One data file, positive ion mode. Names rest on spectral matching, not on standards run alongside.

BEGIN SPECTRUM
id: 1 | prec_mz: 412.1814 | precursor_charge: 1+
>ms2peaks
pico 72.082 intens. 6 "C4H10N+"; pico 73.029 intens. 11 "C3H5O2+";
pico 118.087 intens. 12 "C5H12NO2+"; pico 130.087 intens. 10 "C6H12NO2+";
pico 196.097 intens. 8 "C10H14NO3+"; pico 216.124 intens. 16 "C10H18NO4+";
pico 234.134 intens. 8 "C10H20NO5+"; pico 244.119 intens. 32 "C11H18NO5+";
pico 262.129 intens. 100 "C11H20NO6+"; pico 280.105 intens. 7 "C10H18NO8+";
pico 348.165 intens. 5; pico 376.164 intens. 6;
pico 394.171 intens. 17; pico 412.182 intens. 7 "C16H30NO11+ precursor"
END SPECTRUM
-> Ion formula C16H30NO11+; adduct and structure open. Likely class: Carboxylic acids and derivatives. Confidence 0.97. Eluted at 2.6 min.

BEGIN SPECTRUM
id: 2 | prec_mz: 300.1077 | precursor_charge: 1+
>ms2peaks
pico 70.066 intens. 2 "C4H8N+"; pico 96.045 intens. 6 "C5H6NO+";
pico 126.092 intens. 8 "C7H12NO+"; pico 127.039 intens. 2 "C6H7O3+";
pico 168.078 intens. 28 "C9H12O3+•"; pico 192.087 intens. 2 "C7H14NO5+";
pico 197.129 intens. 4; pico 240.087 intens. 3 "C11H14NO5+";
pico 254.111 intens. 3; pico 255.098 intens. 2;
pico 268.082 intens. 4 "C12H14NO6+"; pico 282.100 intens. 3 "C13H16NO6+";
pico 282.136 intens. 4; pico 300.109 intens. 100 "C13H18NO7+ precursor"
END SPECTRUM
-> Ion formula probably C13H18NO7+. May be an in-source fragment. Confidence 0.68. Eluted at 2.7 min.

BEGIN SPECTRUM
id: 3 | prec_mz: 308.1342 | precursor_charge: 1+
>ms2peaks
pico 70.066 intens. 18 "C4H8N+"; pico 84.045 intens. 31 "C4H6NO+";
pico 97.029 intens. 12 "C5H5O2+"; pico 116.071 intens. 15 "C5H10NO2+";
pico 130.050 intens. 16 "C5H8NO3+"; pico 169.098 intens. 17;
pico 194.082 intens. 24 "C10H12NO3+"; pico 212.093 intens. 14 "C10H14NO4+";
pico 213.124 intens. 55; pico 224.148 intens. 13;
pico 230.103 intens. 12 "C10H16NO5+"; pico 264.135 intens. 22;
pico 272.114 intens. 31 "C12H18NO6+"; pico 290.124 intens. 100 "C12H20NO7+"
END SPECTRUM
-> Ion C12H22NO8+, likely [M+H]+ of C12H21NO8; structure open. Confidence 0.92. Eluted at 2.7 min.

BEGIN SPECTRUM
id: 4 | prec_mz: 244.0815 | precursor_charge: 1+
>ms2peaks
pico 70.066 intens. 100 "C4H8N+"; pico 84.045 intens. 10 "C4H6NO+";
pico 97.029 intens. 13 "C5H5O2+"; pico 130.050 intens. 17 "C5H8NO3+";
pico 134.045 intens. 7 "C4H8NO4+"; pico 179.082 intens. 6;
pico 180.066 intens. 6 "C9H10NO3+"; pico 197.093 intens. 8;
pico 198.035 intens. 5; pico 198.113 intens. 10;
pico 209.093 intens. 5; pico 226.071 intens. 12 "C10H12NO5+";
pico 227.103 intens. 7; pico 244.082 intens. 8 "C10H14NO6+ precursor"
END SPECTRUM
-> Ion C10H14NO6+, likely [M+H]+ of C10H13NO6; structure open. Likely class: Carboxylic acids and derivatives. Confidence 0.96. Eluted at 2.7 min.

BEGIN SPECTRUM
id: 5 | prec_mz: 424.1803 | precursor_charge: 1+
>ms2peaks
pico 72.082 intens. 13 "C4H10N+"; pico 85.029 intens. 19 "C4H5O2+";
pico 97.029 intens. 7 "C5H5O2+"; pico 118.087 intens. 23 "C5H12NO2+";
pico 127.039 intens. 12 "C6H7O3+"; pico 130.087 intens. 16 "C6H12NO2+";
pico 145.050 intens. 8 "C6H9O4+"; pico 196.097 intens. 22 "C10H14NO3+";
pico 198.113 intens. 8 "C10H16NO3+"; pico 216.124 intens. 45 "C10H18NO4+";
pico 234.134 intens. 13 "C10H20NO5+"; pico 244.119 intens. 58 "C11H18NO5+";
pico 262.129 intens. 100 "C11H20NO6+"; pico 378.178 intens. 5 "C16H28NO9+"
END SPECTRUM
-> Ion formula C17H30NO11+; adduct and structure open. Confidence 1.00. Eluted at 2.7 min.

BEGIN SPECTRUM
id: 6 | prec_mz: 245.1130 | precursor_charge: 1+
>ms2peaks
pico 70.066 intens. 100 "C4H8N+"; pico 84.045 intens. 6 "C4H6NO+";
pico 134.045 intens. 7 "C4H8NO4+"; pico 148.061 intens. 3;
pico 149.071 intens. 2; pico 161.071 intens. 4;
pico 163.087 intens. 4; pico 167.082 intens. 2;
pico 179.082 intens. 15 "C9H11N2O2+"; pico 191.082 intens. 8 "C10H11N2O2+";
pico 197.092 intens. 21 "C9H13N2O3+"; pico 209.093 intens. 12 "C10H13N2O3+";
pico 227.103 intens. 16 "C10H15N2O4+"; pico 245.113 intens. 52 "C10H17N2O5+ precursor"
END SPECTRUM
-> Ion formula C10H17N2O5+; adduct and structure open. Likely class: Carboxylic acids and derivatives. Confidence 1.00. Eluted at 2.8 min.

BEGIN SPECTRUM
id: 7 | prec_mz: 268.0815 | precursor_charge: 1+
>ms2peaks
pico 70.066 intens. 22 "C4H8N+"; pico 124.040 intens. 2;
pico 136.062 intens. 5; pico 139.087 intens. 9;
pico 156.077 intens. 6; pico 162.092 intens. 2;
pico 163.063 intens. 5; pico 176.071 intens. 7 "C10H10NO2+";
pico 208.061 intens. 7 "C10H10NO4+"; pico 222.077 intens. 100 "C11H12NO4+";
pico 223.080 intens. 4; pico 250.073 intens. 3;
pico 250.111 intens. 3; pico 268.082 intens. 26 "C12H14NO6+ precursor"
END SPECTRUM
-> Ion C12H14NO6+, likely [M+H]+ of C12H13NO6; structure open. Confidence 0.98. Eluted at 2.9 min.

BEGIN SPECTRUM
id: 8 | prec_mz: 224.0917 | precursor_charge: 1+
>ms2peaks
pico 139.039 intens. 2; pico 152.071 intens. 5 "C8H10NO2+";
pico 161.060 intens. 11 "C10H9O2+"; pico 163.076 intens. 2;
pico 178.087 intens. 93 "C10H12NO2+"; pico 180.102 intens. 20 "C10H14NO2+";
pico 181.050 intens. 5 "C9H9O4+"; pico 207.066 intens. 3;
pico 224.092 intens. 100 "C11H14NO4+ precursor"
END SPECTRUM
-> Ion formula C11H14NO4+; adduct and structure open. Confidence 1.00. Eluted at 2.9 min.

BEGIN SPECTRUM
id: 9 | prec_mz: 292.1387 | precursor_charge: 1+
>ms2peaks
pico 84.045 intens. 13 "C4H6NO+"; pico 85.029 intens. 9 "C4H5O2+";
pico 97.029 intens. 17 "C5H5O2+"; pico 100.040 intens. 7 "C4H6NO2+";
pico 126.056 intens. 8 "C6H8NO2+"; pico 130.050 intens. 91 "C5H8NO3+";
pico 172.061 intens. 20 "C7H10NO4+"; pico 208.097 intens. 6 "C11H14NO3+";
pico 238.072 intens. 18; pico 242.103 intens. 31 "C11H16NO5+";
pico 256.082 intens. 8; pico 256.119 intens. 14 "C12H18NO5+";
pico 274.129 intens. 100 "C12H20NO6+"; pico 292.142 intens. 11 "C12H22NO7+ precursor"
END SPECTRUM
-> Ion formula C12H22NO7+; adduct and structure open. Confidence 0.99. Eluted at 2.9 min.

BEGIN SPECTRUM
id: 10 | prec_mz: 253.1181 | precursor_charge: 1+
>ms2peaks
pico 81.034 intens. 4 "C5H5O+"; pico 84.045 intens. 4 "C4H6NO+";
pico 84.082 intens. 8 "C5H10N+"; pico 85.029 intens. 6 "C4H5O2+";
pico 97.029 intens. 3 "C5H5O2+"; pico 124.076 intens. 6 "C7H10NO+";
pico 130.051 intens. 3 "C5H8NO3+"; pico 130.087 intens. 5 "C6H12NO2+";
pico 150.092 intens. 4 "C9H12NO+"; pico 179.046 intens. 4 "C8H7N2O3+";
pico 197.056 intens. 36 "C8H9N2O4+"; pico 235.107 intens. 3;
pico 236.091 intens. 6; pico 253.119 intens. 100 "C12H17N2O4+ precursor"
END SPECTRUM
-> Ion formula C12H17N2O4+; adduct and structure open. Confidence 0.99. Eluted at 3.0 min.

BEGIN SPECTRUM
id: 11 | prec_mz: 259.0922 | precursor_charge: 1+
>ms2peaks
pico 84.045 intens. 17 "C4H6NO+"; pico 84.082 intens. 7 "C5H10N+";
pico 130.050 intens. 100 "C5H8NO3+"; pico 213.124 intens. 12
END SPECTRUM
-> Ion formula C10H15N2O6+; adduct and structure open. Likely class: Carboxylic acids and derivatives. Confidence 1.00. Eluted at 3.0 min.

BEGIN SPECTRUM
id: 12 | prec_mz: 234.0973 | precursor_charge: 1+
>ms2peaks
pico 84.045 intens. 24 "C4H6NO+"; pico 102.056 intens. 8 "C4H8NO2+";
pico 126.055 intens. 24 "C6H8NO2+"; pico 128.071 intens. 10 "C6H10NO2+";
pico 130.050 intens. 31 "C5H8NO3+"; pico 168.066 intens. 11 "C8H10NO3+";
pico 170.082 intens. 9 "C8H12NO3+"; pico 186.008 intens. 10;
pico 188.092 intens. 24 "C8H14NO4+"; pico 198.077 intens. 11 "C9H12NO4+";
pico 198.113 intens. 13; pico 216.087 intens. 22 "C9H14NO5+";
pico 216.123 intens. 30; pico 234.099 intens. 100 "C9H16NO6+ precursor"
END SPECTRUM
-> Ion formula C9H16NO6+; adduct and structure open. Confidence 0.98. Eluted at 3.0 min.
Possible structures for C9H17NO7 [M+H-H2O]+ (probability): 10% CC(NC(C=O)C(O)C(O)C(O)CO)C(=O)O; 90% other

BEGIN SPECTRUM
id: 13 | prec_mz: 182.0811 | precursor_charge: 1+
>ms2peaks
pico 69.034 intens. 2; pico 84.045 intens. 2;
pico 87.045 intens. 46 "C4H7O2+"; pico 96.045 intens. 54 "C5H6NO+";
pico 111.045 intens. 2; pico 113.964 intens. 2;
pico 123.092 intens. 2; pico 124.040 intens. 2;
pico 135.092 intens. 1; pico 136.076 intens. 2;
pico 154.087 intens. 6 "C8H12NO2+"; pico 164.071 intens. 4 "C9H10NO2+";
pico 165.103 intens. 10; pico 182.082 intens. 100 "C9H12NO3+ precursor"
END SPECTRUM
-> Ion formula C9H12NO3+; adduct and structure open. Confidence 0.98. Eluted at 3.0 min.

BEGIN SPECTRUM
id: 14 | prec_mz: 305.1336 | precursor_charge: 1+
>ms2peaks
pico 98.097 intens. 10 "C6H12N+"; pico 126.092 intens. 7 "C7H12NO+";
pico 144.102 intens. 100 "C7H14NO2+"; pico 191.082 intens. 15 "C10H11N2O2+";
pico 209.092 intens. 12 "C10H13N2O3+"; pico 221.129 intens. 11;
pico 227.103 intens. 35 "C10H15N2O4+"; pico 233.093 intens. 12 "C12H13N2O3+";
pico 251.103 intens. 10 "C12H15N2O4+"; pico 259.130 intens. 10 "C11H19N2O5+";
pico 269.115 intens. 16 "C12H17N2O5+"; pico 287.126 intens. 28 "C12H19N2O6+";
pico 288.107 intens. 9; pico 305.137 intens. 77 "C12H21N2O7+ precursor"
END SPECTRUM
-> Formula only (level 4): ion C12H21N2O7+; adduct uncertain. Eluted at 3.0 min.

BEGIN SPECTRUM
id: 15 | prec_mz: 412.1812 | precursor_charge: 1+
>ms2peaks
pico 73.029 intens. 11 "C3H5O2+"; pico 118.087 intens. 8 "C5H12NO2+";
pico 130.087 intens. 17 "C6H12NO2+"; pico 196.097 intens. 6 "C10H14NO3+";
pico 216.124 intens. 20 "C10H18NO4+"; pico 227.062 intens. 7;
pico 234.134 intens. 8 "C10H20NO5+"; pico 244.119 intens. 48 "C11H18NO5+";
pico 262.129 intens. 100 "C11H20NO6+"; pico 273.067 intens. 27;
pico 319.073 intens. 8; pico 376.161 intens. 7 "C16H26NO9+";
pico 394.174 intens. 12 "C16H28NO10+"; pico 412.180 intens. 6 "C16H30NO11+ precursor"
END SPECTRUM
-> Ion formula C16H30NO11+; adduct and structure open. Likely class: Carboxylic acids and derivatives. Confidence 0.97. Eluted at 3.0 min.

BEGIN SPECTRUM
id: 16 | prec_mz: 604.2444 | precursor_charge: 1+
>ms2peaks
pico 72.082 intens. 4 "C4H10N+"; pico 85.029 intens. 14 "C4H5O2+";
pico 97.029 intens. 5 "C5H5O2+"; pico 118.087 intens. 11 "C5H12NO2+";
pico 127.039 intens. 7 "C6H7O3+"; pico 130.087 intens. 12 "C6H12NO2+";
pico 145.050 intens. 8 "C6H9O4+"; pico 196.097 intens. 9 "C10H14NO3+";
pico 198.112 intens. 4; pico 216.124 intens. 18 "C10H18NO4+";
pico 234.134 intens. 8 "C10H20NO5+"; pico 244.119 intens. 32 "C11H18NO5+";
pico 262.129 intens. 100 "C11H20NO6+"; pico 424.182 intens. 5 "C17H30NO11+"
END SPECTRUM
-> Ion C23H42NO17+, likely [M+H]+ of C23H41NO17; structure open. Confidence 0.96. Eluted at 3.0 min.

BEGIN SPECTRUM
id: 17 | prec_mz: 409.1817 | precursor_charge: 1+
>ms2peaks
pico 72.082 intens. 14 "C4H10N+"; pico 148.061 intens. 10 "C5H10NO4+";
pico 150.092 intens. 15 "C9H12NO+"; pico 180.102 intens. 6 "C10H14NO2+";
pico 182.118 intens. 8 "C10H16NO2+"; pico 198.112 intens. 5 "C10H16NO3+";
pico 216.124 intens. 15 "C10H18NO4+"; pico 226.071 intens. 10;
pico 247.129 intens. 12 "C10H19N2O5+"; pico 325.140 intens. 100 "C15H21N2O6+";
pico 337.139 intens. 6; pico 355.151 intens. 21 "C16H23N2O7+";
pico 373.162 intens. 28 "C16H25N2O8+"; pico 391.175 intens. 6
END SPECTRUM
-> Ion C16H29N2O10+, likely [M+H]+ of C16H28N2O10; structure open. Likely class: Carboxylic acids and derivatives. Confidence 0.96. Eluted at 3.0 min.
Possible structures for C16H28N2O10 [M+H]+ (probability): 11% N-(1-deoxyfructos-1-yl)-valyl-glutamate, CC(C)C(NCC1(O)OCC(O)C(O)C1O)C(=O)NC(CCC(=O)O)C(=O)O; 3% N-(1-deoxyfructos-1-yl)-isoleucyl-aspartate, CCC(C)C(NCC1(O)OCC(O)C(O)C1O)C(=O)NC(CC(=O)O)C(=O)O; 3% CC(C)C(NCC(=O)C(O)C(O)C(O)CO)C(=O)NC(CCC(=O)O)C(=O)O (in silico); 83% other

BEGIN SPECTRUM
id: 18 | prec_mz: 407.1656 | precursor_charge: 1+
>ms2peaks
pico 57.034 intens. 6 "C3H5O+"; pico 70.066 intens. 6 "C4H8N+";
pico 73.029 intens. 15 "C3H5O2+"; pico 81.034 intens. 5 "C5H5O+";
pico 97.029 intens. 5 "C5H5O2+"; pico 130.050 intens. 7 "C5H8NO3+";
pico 227.103 intens. 10 "C10H15N2O4+"; pico 245.066 intens. 5 "C10H13O7+";
pico 245.114 intens. 26 "C10H17N2O5+"; pico 257.114 intens. 13 "C11H17N2O5+";
pico 275.125 intens. 100 "C11H19N2O6+"; pico 371.146 intens. 68 "C16H23N2O8+";
pico 389.106 intens. 5; pico 389.161 intens. 7
END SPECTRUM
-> Ion C16H27N2O10+, likely [M+H]+ of C16H26N2O10; structure open. Confidence 0.94. Eluted at 3.0 min.

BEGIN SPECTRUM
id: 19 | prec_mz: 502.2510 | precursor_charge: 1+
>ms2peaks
pico 70.066 intens. 23 "C4H8N+"; pico 110.072 intens. 19 "C5H8N3+";
pico 156.077 intens. 100 "C6H10N3O2+"; pico 188.092 intens. 8 "C8H14NO4+";
pico 199.109 intens. 12 "C9H15N2O3+"; pico 227.103 intens. 13 "C10H15N2O4+";
pico 235.145 intens. 10 "C13H19N2O2+"; pico 258.110 intens. 18 "C10H16N3O5+";
pico 259.093 intens. 14 "C10H15N2O6+"; pico 265.155 intens. 36 "C14H21N2O3+";
pico 275.139 intens. 8; pico 283.165 intens. 10 "C12H21N5O3+•";
pico 293.151 intens. 11 "C15H21N2O4+"; pico 318.130 intens. 14 "C12H20N3O7+"
END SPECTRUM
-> Ion C21H36N5O9+, likely [M+H]+ of C21H35N5O9; structure open. Confidence 0.98. Eluted at 3.0 min.

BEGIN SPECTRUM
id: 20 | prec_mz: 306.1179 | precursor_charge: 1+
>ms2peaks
pico 97.029 intens. 30 "C5H5O2+"; pico 130.050 intens. 26 "C5H8NO3+";
pico 144.066 intens. 57 "C6H10NO3+"; pico 162.077 intens. 32 "C6H12NO4+";
pico 168.066 intens. 25 "C8H10NO3+"; pico 186.077 intens. 30 "C8H12NO4+";
pico 210.077 intens. 23 "C10H12NO4+"; pico 228.087 intens. 53 "C10H14NO5+";
pico 246.098 intens. 84 "C10H16NO6+"; pico 252.085 intens. 21;
pico 260.112 intens. 21; pico 270.096 intens. 72;
pico 288.109 intens. 100 "C12H18NO7+"; pico 306.120 intens. 83 "C12H20NO8+ precursor"
END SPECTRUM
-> Ion formula C12H20NO8+; adduct and structure open. Confidence 0.99. Eluted at 3.1 min.

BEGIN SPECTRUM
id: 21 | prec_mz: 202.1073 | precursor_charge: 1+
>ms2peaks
pico 86.097 intens. 2 "C5H12N+"; pico 88.076 intens. 2 "C4H10NO+";
pico 96.081 intens. 2 "C6H10N+"; pico 102.092 intens. 4 "C5H12NO+";
pico 114.056 intens. 3 "C5H8NO2+"; pico 142.087 intens. 4 "C7H12NO2+";
pico 155.071 intens. 5 "C8H11O3+"; pico 156.066 intens. 2 "C7H10NO3+";
pico 156.102 intens. 10 "C8H14NO2+"; pico 161.003 intens. 2;
pico 166.087 intens. 2 "C9H12NO2+"; pico 184.097 intens. 20 "C9H14NO3+";
pico 184.134 intens. 6; pico 202.108 intens. 100 "C9H16NO4+ precursor"
END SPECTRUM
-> Ion formula C9H16NO4+; adduct and structure open. Confidence 1.00. Eluted at 3.1 min.

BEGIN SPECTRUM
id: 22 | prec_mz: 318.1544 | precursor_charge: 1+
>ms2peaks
pico 72.082 intens. 12 "C4H10N+"; pico 144.102 intens. 9 "C7H14NO2+";
pico 175.108 intens. 5; pico 198.113 intens. 13 "C10H16NO3+";
pico 216.124 intens. 5 "C10H18NO4+"; pico 226.108 intens. 8 "C11H16NO4+";
pico 240.124 intens. 17 "C12H18NO4+"; pico 244.119 intens. 14 "C11H18NO5+";
pico 253.119 intens. 16; pico 282.134 intens. 9 "C14H20NO5+";
pico 283.130 intens. 6; pico 300.145 intens. 65 "C14H22NO6+";
pico 301.144 intens. 7; pico 318.157 intens. 100 "C14H24NO7+ precursor"
END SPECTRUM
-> Ion C14H24NO7+, likely [M+H]+ of C14H23NO7; structure open. Confidence 0.82. Eluted at 3.1 min.

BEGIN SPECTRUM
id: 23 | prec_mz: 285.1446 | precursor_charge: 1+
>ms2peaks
pico 84.045 intens. 4 "C4H6NO+"; pico 97.029 intens. 4 "C5H5O2+";
pico 123.006 intens. 4; pico 153.103 intens. 10 "C8H13N2O+";
pico 156.078 intens. 4; pico 182.082 intens. 49 "C9H12NO3+";
pico 197.055 intens. 4; pico 206.082 intens. 4 "C11H12NO3+";
pico 239.103 intens. 14 "C11H15N2O4+"; pico 249.089 intens. 6;
pico 267.100 intens. 6; pico 268.081 intens. 7;
pico 268.118 intens. 11 "C13H18NO5+"; pico 285.145 intens. 100 "C13H21N2O5+ precursor"
END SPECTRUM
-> Ion formula C13H21N2O5+; adduct and structure open. Confidence 0.96. Eluted at 3.2 min.

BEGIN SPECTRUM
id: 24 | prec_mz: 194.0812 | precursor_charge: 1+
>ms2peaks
pico 98.061 intens. 3; pico 148.076 intens. 100 "C9H10NO+";
pico 176.071 intens. 3; pico 194.082 intens. 84 "C10H12NO3+ precursor"
END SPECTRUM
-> Ion formula C10H12NO3+; adduct and structure open. Confidence 0.99. Eluted at 3.2 min.

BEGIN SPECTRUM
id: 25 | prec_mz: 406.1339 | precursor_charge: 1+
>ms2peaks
pico 57.034 intens. 6 "C3H5O+"; pico 70.066 intens. 8 "C4H8N+";
pico 73.029 intens. 14 "C3H5O2+"; pico 84.045 intens. 7 "C4H6NO+";
pico 97.029 intens. 38 "C5H5O2+"; pico 127.040 intens. 7 "C6H7O3+";
pico 130.050 intens. 100 "C5H8NO3+"; pico 142.050 intens. 11 "C6H8NO3+";
pico 180.066 intens. 7 "C9H10NO3+"; pico 192.066 intens. 6 "C10H10NO3+";
pico 226.072 intens. 48 "C10H12NO5+"; pico 238.072 intens. 56 "C11H12NO5+";
pico 256.082 intens. 36 "C11H14NO6+"; pico 274.094 intens. 10 "C11H16NO7+"
END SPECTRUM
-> Ion formula C16H24NO11+; adduct and structure open. Confidence 0.95. Eluted at 3.2 min.

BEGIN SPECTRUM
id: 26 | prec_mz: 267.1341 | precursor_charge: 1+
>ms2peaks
pico 60.045 intens. 8 "C2H6NO+"; pico 69.034 intens. 5 "C4H5O+";
pico 70.066 intens. 10 "C4H8N+"; pico 84.082 intens. 4 "C5H10N+";
pico 85.029 intens. 5 "C4H5O2+"; pico 97.029 intens. 7 "C5H5O2+";
pico 150.092 intens. 67 "C9H12NO+"; pico 153.041 intens. 15;
pico 168.066 intens. 9 "C8H10NO3+"; pico 176.071 intens. 11 "C10H10NO2+";
pico 222.077 intens. 100 "C11H12NO4+"; pico 249.062 intens. 5;
pico 249.090 intens. 4; pico 267.135 intens. 56 "C13H19N2O4+ precursor"
END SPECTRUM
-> Ion formula C13H19N2O4+; adduct and structure open. Confidence 0.96. Eluted at 3.3 min.

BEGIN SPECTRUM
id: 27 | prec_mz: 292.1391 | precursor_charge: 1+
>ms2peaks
pico 70.066 intens. 21 "C4H8N+"; pico 84.045 intens. 36 "C4H6NO+";
pico 97.029 intens. 28 "C5H5O2+"; pico 124.076 intens. 20 "C7H10NO+";
pico 127.039 intens. 28 "C6H7O3+"; pico 130.050 intens. 100 "C5H8NO3+";
pico 172.061 intens. 60 "C7H10NO4+"; pico 178.087 intens. 17 "C10H12NO2+";
pico 214.071 intens. 37; pico 219.018 intens. 19;
pico 232.082 intens. 17 "C9H14NO6+"; pico 247.049 intens. 24;
pico 265.060 intens. 54; pico 274.129 intens. 36 "C12H20NO6+"
END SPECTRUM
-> Ion formula C12H22NO7+; adduct and structure open. Confidence 0.99. Eluted at 3.3 min.

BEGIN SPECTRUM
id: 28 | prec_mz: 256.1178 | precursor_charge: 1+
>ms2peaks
pico 84.045 intens. 9 "C4H6NO+"; pico 97.029 intens. 100 "C5H5O2+";
pico 109.029 intens. 4 "C6H5O2+"; pico 114.056 intens. 7 "C5H8NO2+";
pico 127.039 intens. 11 "C6H7O3+"; pico 130.050 intens. 14 "C5H8NO3+";
pico 142.050 intens. 17 "C6H8NO3+"; pico 168.066 intens. 6 "C8H10NO3+";
pico 192.066 intens. 8 "C10H10NO3+"; pico 210.075 intens. 5;
pico 226.072 intens. 6 "C10H12NO5+"; pico 238.072 intens. 12;
pico 238.109 intens. 8 "C12H16NO4+"; pico 256.121 intens. 23 "C12H18NO5+ precursor"
END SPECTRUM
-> Ion formula C12H18NO5+; adduct and structure open. Confidence 0.98. Eluted at 3.3 min.

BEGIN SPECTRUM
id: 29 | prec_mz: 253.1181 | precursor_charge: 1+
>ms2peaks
pico 69.034 intens. 4 "C4H5O+"; pico 70.066 intens. 4 "C4H8N+";
pico 72.082 intens. 4 "C4H10N+"; pico 81.034 intens. 3 "C5H5O+";
pico 85.029 intens. 4 "C4H5O2+"; pico 96.045 intens. 5 "C5H6NO+";
pico 97.029 intens. 7 "C5H5O2+"; pico 109.029 intens. 4 "C6H5O2+";
pico 111.045 intens. 4 "C6H7O2+"; pico 150.092 intens. 35 "C9H12NO+";
pico 154.050 intens. 7 "C7H8NO3+"; pico 208.097 intens. 4 "C11H14NO3+";
pico 236.093 intens. 6 "C12H14NO4+"; pico 253.119 intens. 100 "C12H17N2O4+ precursor"
END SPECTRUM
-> Ion formula C12H17N2O4+; adduct and structure open. Confidence 0.99. Eluted at 3.3 min.

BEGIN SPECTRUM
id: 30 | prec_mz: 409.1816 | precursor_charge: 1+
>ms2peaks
pico 72.082 intens. 16 "C4H10N+"; pico 148.061 intens. 9 "C5H10NO4+";
pico 150.092 intens. 14 "C9H12NO+"; pico 182.118 intens. 7 "C10H16NO2+";
pico 198.113 intens. 5 "C10H16NO3+"; pico 216.124 intens. 12 "C10H18NO4+";
pico 226.072 intens. 8; pico 247.129 intens. 11 "C10H19N2O5+";
pico 259.130 intens. 6 "C11H19N2O5+"; pico 325.140 intens. 100 "C15H21N2O6+";
pico 337.140 intens. 6 "C16H21N2O6+"; pico 355.150 intens. 19 "C16H23N2O7+";
pico 373.161 intens. 24 "C16H25N2O8+"; pico 391.174 intens. 5 "C16H27N2O9+"
END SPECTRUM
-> Ion C16H29N2O10+, likely [M+H]+ of C16H28N2O10; structure open. Likely class: Carboxylic acids and derivatives. Confidence 0.96. Eluted at 3.4 min.
Possible structures for C16H28N2O10 [M+H]+ (probability): 11% N-(1-deoxyfructos-1-yl)-valyl-glutamate, CC(C)C(NCC1(O)OCC(O)C(O)C1O)C(=O)NC(CCC(=O)O)C(=O)O; 3% N-(1-deoxyfructos-1-yl)-isoleucyl-aspartate, CCC(C)C(NCC1(O)OCC(O)C(O)C1O)C(=O)NC(CC(=O)O)C(=O)O; 3% CC(C)C(NCC(=O)C(O)C(O)C(O)CO)C(=O)NC(CCC(=O)O)C(=O)O (in silico); 83% other

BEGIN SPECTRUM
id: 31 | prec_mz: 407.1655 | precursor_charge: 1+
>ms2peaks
pico 57.034 intens. 8 "C3H5O+"; pico 73.029 intens. 20 "C3H5O2+";
pico 97.029 intens. 9 "C5H5O2+"; pico 130.050 intens. 16 "C5H8NO3+";
pico 131.054 intens. 6; pico 197.093 intens. 11 "C9H13N2O3+";
pico 227.075 intens. 6; pico 239.075 intens. 8;
pico 239.104 intens. 8 "C11H15N2O4+"; pico 245.065 intens. 8;
pico 245.114 intens. 12 "C10H17N2O5+"; pico 257.114 intens. 14 "C11H17N2O5+";
pico 275.125 intens. 100 "C11H19N2O6+"; pico 371.144 intens. 6
END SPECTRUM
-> Ion C16H27N2O10+, likely [M+H]+ of C16H26N2O10; structure open. Confidence 0.98. Eluted at 3.4 min.

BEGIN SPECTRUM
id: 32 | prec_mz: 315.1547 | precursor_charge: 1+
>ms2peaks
pico 70.066 intens. 41 "C4H8N+"; pico 72.082 intens. 22 "C4H10N+";
pico 97.029 intens. 25 "C5H5O2+"; pico 150.092 intens. 91 "C9H12NO+";
pico 153.041 intens. 41; pico 168.066 intens. 34 "C8H10NO3+";
pico 182.118 intens. 25 "C10H16NO2+"; pico 198.113 intens. 31 "C10H16NO3+";
pico 216.101 intens. 38; pico 251.103 intens. 71 "C12H15N2O4+";
pico 267.135 intens. 100 "C13H19N2O4+"; pico 297.150 intens. 50;
pico 298.130 intens. 53 "C14H20NO6+"; pico 315.157 intens. 90 "C14H23N2O6+ precursor"
END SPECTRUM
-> Ion formula probably C14H23N2O6+. Confidence 0.56. Eluted at 3.4 min.

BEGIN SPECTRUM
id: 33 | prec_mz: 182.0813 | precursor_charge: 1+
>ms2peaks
pico 113.964 intens. 4; pico 119.050 intens. 10 "C8H7O+";
pico 123.045 intens. 23 "C7H7O2+"; pico 123.092 intens. 4;
pico 135.092 intens. 3; pico 136.076 intens. 100 "C8H10NO+";
pico 141.959 intens. 3; pico 147.044 intens. 16 "C9H7O2+";
pico 154.050 intens. 9; pico 154.087 intens. 6;
pico 164.071 intens. 6; pico 165.055 intens. 61 "C9H9O3+";
pico 165.103 intens. 17; pico 182.081 intens. 62 "C9H12NO3+ precursor"
END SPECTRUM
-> C9H11NO3, seen as [M+H]+. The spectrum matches Tyrosine, NC(Cc1ccc(O)cc1)C(=O)O (MSI level 2). Belongs to Organic acids and derivatives > Carboxylic acids and derivatives. Eluted at 3.4 min.

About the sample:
Source given for the study: cereal vinegar sediment (food)
Instrument: Q Exactive HF-X
Sample metadata: method: positive mode, HSS T3, Q Exactive HF-X; extract: 80% methanol; material: cereal vinegar sediment
Data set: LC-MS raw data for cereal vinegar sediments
Tags: cereal vinegar sediment, LC-MS
Repository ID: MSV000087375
